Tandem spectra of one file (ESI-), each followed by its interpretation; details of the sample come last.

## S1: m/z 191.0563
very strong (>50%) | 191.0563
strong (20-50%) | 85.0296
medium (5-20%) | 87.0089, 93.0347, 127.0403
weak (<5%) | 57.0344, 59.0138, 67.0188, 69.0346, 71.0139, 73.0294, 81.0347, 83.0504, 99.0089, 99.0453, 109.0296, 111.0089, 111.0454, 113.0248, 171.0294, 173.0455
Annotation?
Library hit: Quinic acid; C7H12O6; [M-H]-; O=C(O)C1(O)CC(O)C(O)C(O)C1. A positional isomer or stereoisomer could give the same spectrum. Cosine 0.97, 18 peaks. Energy setting: 27.5.
Annotated peaks: 191.0563 = C7H11O6- (precursor) | 173.0455 = C7H9O5- loss of H2O | 127.0403 = C6H7O3- loss of CH2O2 + H2O | 113.0248 = C5H5O3- loss of C2H6O3 | 111.0454 = C6H7O2- loss of CH4O4 | 109.0296 = C6H5O2- loss of CH6O4 | 99.0453 = C5H7O2- loss of C2H4O4 | 93.0347 = C6H5O- loss of CH6O5 | 87.0089 = C3H3O3- loss of C4H8O3 | 85.0296 = C4H5O2- loss of C3H6O4 | 83.0504 = C5H7O- loss of C2H4O5 | 81.0347 = C5H5O- loss of C2H6O5 | 73.0294 = C3H5O2- loss of C4H6O4 | 71.0139 = C3H3O2- loss of C4H8O4 | 69.0346 = C4H5O- loss of C3H6O5 | 67.0188 = C4H3O- loss of C3H8O5 | 59.0138 = C2H3O2- acetate or sugar cross-ring ion | 57.0344 = C3H5O- loss of C4H6O5

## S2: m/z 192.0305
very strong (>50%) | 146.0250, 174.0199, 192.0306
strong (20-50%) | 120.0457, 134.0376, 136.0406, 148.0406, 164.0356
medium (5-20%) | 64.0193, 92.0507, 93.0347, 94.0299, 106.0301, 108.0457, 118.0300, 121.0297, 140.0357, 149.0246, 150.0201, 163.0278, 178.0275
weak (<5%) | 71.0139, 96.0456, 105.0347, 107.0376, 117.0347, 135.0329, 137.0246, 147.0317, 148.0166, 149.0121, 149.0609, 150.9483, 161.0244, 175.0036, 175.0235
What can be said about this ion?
The ion is C9H6NO4-. Energy setting: 27.5.
Annotated peaks: 192.0306 = C9H6NO4- (precursor) | 164.0356 = C8H6NO3- loss of CO | 163.0278 = C8H5NO3-• | 150.0201 = C7H4NO3- loss of C2H2O | 149.0246 = C8H5O3- loss of HNCO | 148.0406 = C8H6NO2- loss of CO2 | 137.0246 = C7H5O3- loss of C2HNO | 136.0406 = C7H6NO2- loss of C2O2 | 134.0376 = C8H6O2-• | 121.0297 = C7H5O2- loss of C2HNO2 | 120.0457 = C7H6NO- loss of C2O3 | 118.0300 = C7H4NO- loss of C2H2O3 | 108.0457 = C6H6NO- loss of C3O3 | 106.0301 = C6H4NO- loss of C3H2O3 | 105.0347 = C7H5O- loss of C2HNO3 | 94.0299 = C5H4NO- loss of C4H2O3 | 93.0347 = C6H5O- loss of C3HNO3 | 92.0507 = C6H6N- loss of C3O4 | 64.0193 = C4H2N- loss of C5H4O4

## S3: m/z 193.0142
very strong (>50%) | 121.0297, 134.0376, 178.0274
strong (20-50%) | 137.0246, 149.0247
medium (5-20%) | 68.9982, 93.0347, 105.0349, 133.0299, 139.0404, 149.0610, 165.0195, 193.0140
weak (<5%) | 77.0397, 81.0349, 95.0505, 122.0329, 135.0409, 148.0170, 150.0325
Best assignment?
Ion C9H5O5-, likely [M-H]- of C9H6O5; structure open. Energy setting: 27.5.
Annotated peaks: 193.0140 = C9H5O5- (precursor) | 165.0195 = C8H5O4- loss of CO | 149.0247 = C8H5O3- loss of CO2 | 137.0246 = C7H5O3- loss of C2O2 | 121.0297 = C7H5O2- loss of C2O3 | 105.0349 = C7H5O- loss of C2O4 | 93.0347 = C6H5O- loss of C3O4 | 77.0397 = C6H5- loss of C3O5 | 68.9982 = C3HO2- loss of C6H4O3

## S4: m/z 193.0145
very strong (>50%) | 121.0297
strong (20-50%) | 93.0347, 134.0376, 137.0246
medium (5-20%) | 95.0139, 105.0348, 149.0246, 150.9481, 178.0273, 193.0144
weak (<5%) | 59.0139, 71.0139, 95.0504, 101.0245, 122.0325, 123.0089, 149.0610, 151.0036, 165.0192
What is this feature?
Ion C9H5O5-, likely [M-H]- of C9H6O5; structure open. Energy setting: 27.5.
Annotated peaks: 193.0144 = C9H5O5- (precursor) | 149.0246 = C8H5O3- loss of CO2 | 137.0246 = C7H5O3- loss of C2O2 | 121.0297 = C7H5O2- loss of C2O3 | 105.0348 = C7H5O- loss of C2O4 | 95.0139 = C5H3O2- loss of C4H2O3 | 93.0347 = C6H5O- loss of C3O4

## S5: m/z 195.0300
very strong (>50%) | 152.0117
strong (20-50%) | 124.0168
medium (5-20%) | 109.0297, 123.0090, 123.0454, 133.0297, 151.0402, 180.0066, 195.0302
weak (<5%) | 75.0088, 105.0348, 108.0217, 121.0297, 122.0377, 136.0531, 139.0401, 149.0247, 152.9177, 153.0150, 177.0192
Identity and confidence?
Ion C9H7O5-, likely [M-H]- of C9H8O5; structure open. Energy setting: 27.5.
Annotated peaks: 195.0302 = C9H7O5- (precursor) | 152.0117 = C7H4O4-• | 151.0402 = C8H7O3- loss of CO2 | 133.0297 = C8H5O2- loss of CH2O3 | 124.0168 = C6H4O3-• | 123.0454 = C7H7O2- loss of C2O3 | 109.0297 = C6H5O2- loss of C3H2O3 | 75.0088 = C2H3O3- loss of C7H4O2

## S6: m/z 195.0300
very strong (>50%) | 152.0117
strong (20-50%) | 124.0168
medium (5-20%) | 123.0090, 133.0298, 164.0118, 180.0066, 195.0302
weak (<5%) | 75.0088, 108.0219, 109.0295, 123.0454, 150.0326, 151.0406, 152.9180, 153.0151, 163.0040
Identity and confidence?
Ion C9H7O5-, likely [M-H]- of C9H8O5; structure open. Energy setting: 27.5.
Annotated peaks: 195.0302 = C9H7O5- (precursor) | 152.0117 = C7H4O4-• | 133.0298 = C8H5O2- loss of CH2O3 | 124.0168 = C6H4O3-• | 123.0454 = C7H7O2- loss of C2O3

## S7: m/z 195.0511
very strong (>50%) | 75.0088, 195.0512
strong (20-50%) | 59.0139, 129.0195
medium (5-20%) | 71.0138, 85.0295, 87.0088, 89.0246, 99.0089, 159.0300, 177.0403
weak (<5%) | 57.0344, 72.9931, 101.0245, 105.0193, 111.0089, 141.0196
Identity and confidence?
Formula C6H12O7, ion [M-H]-. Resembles Gluconic acid (O=C(O)C(O)C(O)C(O)C(O)CO) but not peak for peak; possibly an isomer. Stereochemistry is not determined. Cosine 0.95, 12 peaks. Energy setting: 27.5.
Annotated peaks: 195.0512 = C6H11O7- (precursor) | 177.0403 = C6H9O6- loss of H2O | 159.0300 = C6H7O5- loss of 2 H2O | 129.0195 = C5H5O4- loss of CH6O3 | 99.0089 = C4H3O3- loss of C2H8O4 | 89.0246 = C3H5O3- loss of C3H6O4 | 87.0088 = C3H3O3- loss of C3H8O4 | 85.0295 = C4H5O2- loss of C2H6O5 | 75.0088 = C2H3O3- loss of C4H8O4 | 72.9931 = C2HO3- loss of C4H10O4 | 71.0138 = C3H3O2- loss of C3H8O5 | 59.0139 = C2H3O2- loss of C4H8O5 | 57.0344 = C3H5O- loss of C3H6O6

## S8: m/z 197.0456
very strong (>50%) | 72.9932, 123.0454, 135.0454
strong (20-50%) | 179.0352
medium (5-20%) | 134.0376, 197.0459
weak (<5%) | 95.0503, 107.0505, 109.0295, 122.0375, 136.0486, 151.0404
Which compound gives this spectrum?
Neutral formula C9H10O5 ([M-H]-); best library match Salvianic acid A, SMILES c1cc(CC(O)C(=O)O)cc(O)c1O. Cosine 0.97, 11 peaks. Energy setting: 27.5.
Annotated peaks: 197.0459 = C9H9O5- (precursor) | 179.0352 = C9H7O4- loss of H2O | 151.0404 = C8H7O3- loss of CH2O2 | 135.0454 = C8H7O2- loss of CH2O3 | 123.0454 = C7H7O2- (*Cc1ccc(O)c(O)c1) | 109.0295 = C6H5O2- (*c1ccc(O)c(O)c1) | 107.0505 = C7H7O- loss of C2H2O4 | 72.9932 = C2HO3- loss of C7H8O2

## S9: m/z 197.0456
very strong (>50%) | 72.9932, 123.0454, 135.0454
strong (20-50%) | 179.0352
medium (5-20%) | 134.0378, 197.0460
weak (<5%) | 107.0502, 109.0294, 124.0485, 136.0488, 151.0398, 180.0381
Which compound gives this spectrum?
Neutral formula C9H10O5 ([M-H]-); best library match Salvianic acid A, SMILES O=C(O)C(O)Cc1ccc(O)c(O)c1. No standard was run, so an isomer is possible. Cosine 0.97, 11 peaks. Energy setting: 27.5.
Annotated peaks: 197.0460 = C9H9O5- (precursor) | 179.0352 = C9H7O4- loss of H2O | 151.0398 = C8H7O3- loss of CH2O2 | 135.0454 = C8H7O2- loss of CH2O3 | 123.0454 = C7H7O2- (*Cc1ccc(O)c(O)c1) | 109.0294 = C6H5O2- (*c1ccc(O)c(O)c1) | 107.0502 = C7H7O- loss of C2H2O4 | 72.9932 = C2HO3- loss of C7H8O2

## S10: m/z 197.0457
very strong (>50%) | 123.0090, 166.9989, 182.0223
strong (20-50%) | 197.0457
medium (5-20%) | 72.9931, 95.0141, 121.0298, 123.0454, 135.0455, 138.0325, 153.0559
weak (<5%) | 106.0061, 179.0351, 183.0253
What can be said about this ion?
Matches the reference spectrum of Syringic acid. Formula C9H10O5, ion [M-H]-, structure COc1cc(C(=O)O)cc(OC)c1O. Isomers are not excluded. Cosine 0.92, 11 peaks. Energy setting: 27.5.
Annotated peaks: 197.0457 = C9H9O5- (precursor) | 182.0223 = C8H6O5-• | 153.0559 = C8H9O3- loss of CO2 | 138.0325 = C7H6O3-• | 121.0298 = C7H5O2- loss of C2H4O3 | 95.0141 = C5H3O2- loss of C4H6O3

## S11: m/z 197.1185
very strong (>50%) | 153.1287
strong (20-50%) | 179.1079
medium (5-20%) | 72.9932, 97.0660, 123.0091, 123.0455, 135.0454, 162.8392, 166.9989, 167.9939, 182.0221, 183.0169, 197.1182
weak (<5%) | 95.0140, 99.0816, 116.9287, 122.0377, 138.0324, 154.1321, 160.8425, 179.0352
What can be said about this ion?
Ion C11H17O3-, likely [M-H]- of C11H18O3; structure open. Energy setting: 27.5.
Ranked candidates for C11H18O3 [M-H]-: 0.42 5-hydroxy-3,4-dimethyl-5-pentylfuran-2-one, CCCCCC1(O)OC(=O)C(C)=C1C | 0.12 5-hexanoyl-5-methyloxolan-2-one, CCCCCC(=O)C1(C)CCC(=O)O1 | 0.46 other
Annotated peaks: 197.1182 = C11H17O3- (precursor) | 179.1079 = C11H15O2- loss of H2O | 153.1287 = C10H17O- loss of CO2 | 135.0454 = C8H7O2- loss of C3H10O | 123.0455 = C7H7O2- loss of C4H10O | 99.0816 = C6H11O- loss of C5H6O2 | 97.0660 = C6H9O- loss of C5H8O2 | 72.9932 = C2HO3- loss of C9H16

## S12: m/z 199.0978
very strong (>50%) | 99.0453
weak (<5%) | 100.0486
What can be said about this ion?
The ion is C10H15O4-. Energy setting: 27.5.
Annotated peaks: 99.0453 = C5H7O2- loss of C5H8O2

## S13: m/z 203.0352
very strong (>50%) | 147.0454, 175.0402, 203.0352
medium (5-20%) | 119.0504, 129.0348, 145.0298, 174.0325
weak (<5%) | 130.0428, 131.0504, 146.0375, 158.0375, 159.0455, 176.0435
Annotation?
Ion C11H7O4-, likely [M-H]- of C11H8O4; structure open. Energy setting: 27.5.
Ranked candidates for C11H8O4 [M-H]-: 0.08 Pyrogallin, O=c1c(O)cccc2ccc(O)c(O)c12 | 0.04 O=Cc1ccc2ccc(O)c(O)c2c1O | 0.88 other
Annotated peaks: 203.0352 = C11H7O4- (precursor) | 175.0402 = C10H7O3- loss of CO | 174.0325 = C10H6O3-• | 147.0454 = C9H7O2- loss of C2O2 | 145.0298 = C9H5O2- loss of C2H2O2 | 131.0504 = C9H7O- loss of C2O3 | 129.0348 = C9H5O- loss of C2H2O3 | 119.0504 = C8H7O- loss of C3O3

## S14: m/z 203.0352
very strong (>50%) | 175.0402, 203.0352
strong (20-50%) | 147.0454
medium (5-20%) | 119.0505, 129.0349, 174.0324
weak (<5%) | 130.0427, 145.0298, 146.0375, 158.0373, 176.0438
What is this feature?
Ion C11H7O4-, likely [M-H]- of C11H8O4; structure open. Energy setting: 27.5.
Ranked candidates for C11H8O4 [M-H]-: 0.08 Pyrogallin, O=c1c(O)cccc2ccc(O)c(O)c12 | 0.04 O=Cc1ccc2ccc(O)c(O)c2c1O | 0.88 other
Annotated peaks: 203.0352 = C11H7O4- (precursor) | 175.0402 = C10H7O3- loss of CO | 174.0324 = C10H6O3-• | 147.0454 = C9H7O2- loss of C2O2 | 129.0349 = C9H5O- loss of C2H2O3 | 119.0505 = C8H7O- loss of C3O3

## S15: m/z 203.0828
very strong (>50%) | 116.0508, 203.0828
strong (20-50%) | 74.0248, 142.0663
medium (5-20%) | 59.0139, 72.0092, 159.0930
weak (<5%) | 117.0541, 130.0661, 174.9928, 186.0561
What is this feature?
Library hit: Tryptophan; C11H12N2O2; [M-H]-; c1cccc2c(CC(N)C(=O)O)c[nH]c12. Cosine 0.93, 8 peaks. Energy setting: 27.5.
Annotated peaks: 203.0828 = C11H11N2O2- (precursor) | 186.0561 = C11H8NO2- loss of NH3 | 159.0930 = C10H11N2- loss of CO2 | 142.0663 = C10H8N- loss of CH3NO2 | 130.0661 = C9H8N- (*Cc1c[nH]c2ccccc12) | 116.0508 = C8H6N- (*c1c[nH]c2ccccc12) | 74.0248 = C2H4NO2- glycinate | 72.0092 = C2H2NO2- loss of C9H9N

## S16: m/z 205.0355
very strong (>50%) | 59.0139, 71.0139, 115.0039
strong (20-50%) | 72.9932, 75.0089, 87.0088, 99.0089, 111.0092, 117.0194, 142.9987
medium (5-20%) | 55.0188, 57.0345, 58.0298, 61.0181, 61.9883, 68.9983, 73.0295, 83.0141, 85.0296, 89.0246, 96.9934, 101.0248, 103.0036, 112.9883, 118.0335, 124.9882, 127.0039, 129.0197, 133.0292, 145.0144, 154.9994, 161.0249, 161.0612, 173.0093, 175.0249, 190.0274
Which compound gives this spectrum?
The ion is C7H9O7-. Energy setting: 27.5.
Annotated peaks: 175.0249 = C6H7O6- loss of CH2O | 173.0093 = C6H5O6- loss of CH4O | 145.0144 = C5H5O5- loss of C2H4O2 | 142.9987 = C5H3O5- loss of C2H6O2 | 129.0197 = C5H5O4- loss of C2H4O3 | 127.0039 = C5H3O4- loss of C2H6O3 | 117.0194 = C4H5O4- loss of C3H4O3 | 115.0039 = C4H3O4- loss of C3H6O3 | 112.9883 = C4HO4- loss of C3H8O3 | 111.0092 = C5H3O3- loss of C2H6O4 | 103.0036 = C3H3O4- loss of C4H6O3 | 101.0248 = C4H5O3- loss of C3H4O4 | 99.0089 = C4H3O3- loss of C3H6O4 | 96.9934 = C4HO3- loss of C3H8O4 | 89.0246 = C3H5O3- loss of C4H4O4 | 87.0088 = C3H3O3- loss of C4H6O4 | 85.0296 = C4H5O2- loss of C3H4O5 | 83.0141 = C4H3O2- loss of C3H6O5 | 75.0089 = C2H3O3- loss of C5H6O4 | 73.0295 = C3H5O2- loss of C4H4O5 | 72.9932 = C2HO3- loss of C5H8O4 | 71.0139 = C3H3O2- loss of C4H6O5 | 68.9983 = C3HO2- loss of C4H8O5 | 59.0139 = C2H3O2- loss of C5H6O5 | 57.0345 = C3H5O- loss of C4H4O6 | 55.0188 = C3H3O- loss of C4H6O6

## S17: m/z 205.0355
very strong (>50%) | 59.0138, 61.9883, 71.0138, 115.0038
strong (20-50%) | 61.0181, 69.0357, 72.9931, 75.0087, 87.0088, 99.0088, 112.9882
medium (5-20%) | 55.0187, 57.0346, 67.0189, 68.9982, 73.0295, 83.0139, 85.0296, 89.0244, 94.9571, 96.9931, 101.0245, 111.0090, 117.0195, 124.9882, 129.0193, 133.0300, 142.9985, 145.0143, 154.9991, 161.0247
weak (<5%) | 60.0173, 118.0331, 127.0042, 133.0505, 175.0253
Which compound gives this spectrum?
The ion is C7H9O7-. Energy setting: 27.5.
Annotated peaks: 175.0253 = C6H7O6- loss of CH2O | 145.0143 = C5H5O5- loss of C2H4O2 | 142.9985 = C5H3O5- loss of C2H6O2 | 133.0505 = C5H9O4- loss of C2O3 | 129.0193 = C5H5O4- loss of C2H4O3 | 127.0042 = C5H3O4- loss of C2H6O3 | 117.0195 = C4H5O4- loss of C3H4O3 | 115.0038 = C4H3O4- loss of C3H6O3 | 112.9882 = C4HO4- loss of C3H8O3 | 111.0090 = C5H3O3- loss of C2H6O4 | 101.0245 = C4H5O3- loss of C3H4O4 | 99.0088 = C4H3O3- loss of C3H6O4 | 96.9931 = C4HO3- loss of C3H8O4 | 89.0244 = C3H5O3- loss of C4H4O4 | 87.0088 = C3H3O3- loss of C4H6O4 | 85.0296 = C4H5O2- loss of C3H4O5 | 83.0139 = C4H3O2- loss of C3H6O5 | 75.0087 = C2H3O3- loss of C5H6O4 | 73.0295 = C3H5O2- loss of C4H4O5 | 72.9931 = C2HO3- loss of C5H8O4 | 71.0138 = C3H3O2- loss of C4H6O5 | 69.0357 = C4H5O- loss of C3H4O6 | 68.9982 = C3HO2- loss of C4H8O5 | 67.0189 = C4H3O- loss of C3H6O6 | 59.0138 = C2H3O2- loss of C5H6O5 | 57.0346 = C3H5O- loss of C4H4O6 | 55.0187 = C3H3O- loss of C4H6O6

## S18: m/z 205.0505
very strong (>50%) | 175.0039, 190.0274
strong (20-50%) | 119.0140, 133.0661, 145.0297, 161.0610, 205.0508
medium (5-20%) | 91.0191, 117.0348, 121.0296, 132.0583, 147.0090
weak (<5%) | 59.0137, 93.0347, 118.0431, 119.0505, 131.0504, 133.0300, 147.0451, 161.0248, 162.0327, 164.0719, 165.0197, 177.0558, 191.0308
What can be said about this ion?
The ion is C11H9O4-. Energy setting: 27.5.
Annotated peaks: 205.0508 = C11H9O4- (precursor) | 190.0274 = C10H6O4-• | 161.0610 = C10H9O2- loss of CO2 | 145.0297 = C9H5O2- loss of C2H4O2 | 133.0661 = C9H9O- loss of C2O3 | 121.0296 = C7H5O2- loss of C4H4O2 | 119.0505 = C8H7O- loss of C3H2O3 | 117.0348 = C8H5O- loss of C3H4O3 | 93.0347 = C6H5O- loss of C5H4O3
